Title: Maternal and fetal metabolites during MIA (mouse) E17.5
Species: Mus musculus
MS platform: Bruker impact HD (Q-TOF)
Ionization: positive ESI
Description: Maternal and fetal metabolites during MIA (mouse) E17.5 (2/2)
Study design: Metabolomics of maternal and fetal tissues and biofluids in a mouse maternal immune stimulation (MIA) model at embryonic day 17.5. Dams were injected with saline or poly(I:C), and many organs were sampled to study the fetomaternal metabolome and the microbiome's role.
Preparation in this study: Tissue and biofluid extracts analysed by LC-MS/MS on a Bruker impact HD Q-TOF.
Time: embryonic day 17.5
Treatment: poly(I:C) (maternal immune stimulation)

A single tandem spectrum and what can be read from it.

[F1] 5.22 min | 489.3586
mz[131.087] = 4702 [C10H11+]
mz[133.100] = 4220 [C10H13+]
mz[135.116] = 4110 [C10H15+]
mz[161.130] = 4737
mz[185.131] = 4074
mz[187.149] = 5333 [C14H19+]
mz[189.165] = 4407 [C14H21+]
mz[191.179] = 5776 [C14H23+]
mz[199.147] = 5071 [C15H19+]
mz[201.162] = 4258
mz[425.313] = 6368
mz[427.325] = 4517 [C28H43O3+]
mz[443.358] = 6404
mz[453.328] = 8666
mz[455.307] = 4851
mz[471.349] = 9999 [C30H47O4+]
mz[473.323] = 9772 [C29H45O5+]
mz[474.334] = 6071

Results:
F1 (489.3586): Composition C30H49O5+; not identified further.
Chance of each structure for C30H48O5 [M+H]+: euscaphic acid, CC1CCC2(C(=O)O)CCC3(C)C(=CCC4C5(C)CC(O)C(O)C(C)(C)C5CCC43C)C2C1(C)O (16%); bayogenin, CC1(C)CCC2(C(=O)O)CCC3(C)C(=CCC4C5(C)CC(O)C(O)C(C)(CO)C5CCC43C)C2C1 (6%); uncaric acid, CC1CCC2(C(=O)O)CCC3(C)C(=CCC4C5(C)CCC(O)C(C)(C)C5C(O)CC43C)C2C1(C)O (5%); none of these (73%)
